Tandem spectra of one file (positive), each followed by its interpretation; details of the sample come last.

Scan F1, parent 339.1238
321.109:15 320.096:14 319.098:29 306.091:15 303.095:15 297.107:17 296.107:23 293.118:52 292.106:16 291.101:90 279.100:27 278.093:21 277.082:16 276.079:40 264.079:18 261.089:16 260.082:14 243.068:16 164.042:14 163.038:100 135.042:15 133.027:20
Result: The ion is C20H19O5+. Eluted at 229 s.
Peak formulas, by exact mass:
- 321.109 = C20H17O4+
- 293.118 = C19H17O3+
- 291.101 = C19H15O3+
- 279.100 = C18H15O3+
- 261.089 = C18H13O2+
- 243.068 = C14H11O4+
- 163.038 = C9H7O3+
- 133.027 = C8H5O2+

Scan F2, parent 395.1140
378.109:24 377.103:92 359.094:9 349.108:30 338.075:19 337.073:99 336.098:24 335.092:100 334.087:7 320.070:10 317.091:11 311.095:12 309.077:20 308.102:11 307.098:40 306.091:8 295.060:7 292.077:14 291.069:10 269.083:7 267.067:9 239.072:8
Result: Ion C22H19O7+, likely [M+H]+ of C22H18O7; structure open. Eluted at 162 s.
Ranked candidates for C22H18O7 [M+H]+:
- 12% COc1cccc2c1C(=O)c1c(cc3c(c1O)C(=O)CC(O)(CC(C)=O)C3)C2=O (in silico)
- 88% other
Peak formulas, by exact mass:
- 377.103 = C22H17O6+
- 359.094 = C22H15O5+
- 349.108 = C21H17O5+
- 337.073 = C19H13O6+
- 335.092 = C20H15O5+
- 311.095 = C18H15O5+
- 309.077 = C18H13O5+
- 307.098 = C19H15O4+
- 295.060 = C17H11O5+
- 269.083 = C16H13O4+
- 267.067 = C16H11O4+
- 239.072 = C15H11O3+

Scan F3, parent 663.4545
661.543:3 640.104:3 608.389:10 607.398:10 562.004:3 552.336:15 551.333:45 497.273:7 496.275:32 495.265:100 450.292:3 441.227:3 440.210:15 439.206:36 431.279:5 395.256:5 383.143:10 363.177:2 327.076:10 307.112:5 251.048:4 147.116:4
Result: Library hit: Tris(2,4-di-tert-butylphenyl)phosphate; C42H63O4P; [M+H]+; CC(C)(C)c1ccc(OP(=O)(Oc2ccc(C(C)(C)C)cc2C(C)(C)C)Oc2ccc(C(C)(C)C)cc2C(C)(C)C)c(C(C)(C)C)c1. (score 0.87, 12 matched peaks). Eluted at 430 s.
Peak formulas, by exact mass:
- 607.398 = C38H56O4P+
- 551.333 = C34H48O4P+
- 495.265 = C30H40O4P+
- 439.206 = C26H32O4P+
- 383.143 = C22H24O4P+
- 327.076 = C18H16O4P+

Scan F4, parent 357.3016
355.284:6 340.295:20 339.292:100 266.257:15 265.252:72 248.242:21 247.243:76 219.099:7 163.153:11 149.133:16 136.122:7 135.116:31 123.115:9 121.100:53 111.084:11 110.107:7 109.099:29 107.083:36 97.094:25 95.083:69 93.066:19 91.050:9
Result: Ion C21H41O4+, likely [M+H]+ of C21H40O4; structure open. Class: Glycerolipids. Eluted at 326 s.
Peak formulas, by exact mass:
- 339.292 = C21H39O3+
- 265.252 = C18H33O+
- 247.243 = C18H31+
- 149.133 = C11H17+
- 135.116 = C10H15+
- 121.100 = C9H13+

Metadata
Organism or sample type: Streptomyces sp. QL37
MS platform: microTOF LC
Preparation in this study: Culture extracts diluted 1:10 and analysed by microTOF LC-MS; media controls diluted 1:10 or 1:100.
Run details: medium: R5 medium; genotype: knockout of lugS
Dataset: Streptomyces species QL37 standards
Tags: standards, pure compounds
MassIVE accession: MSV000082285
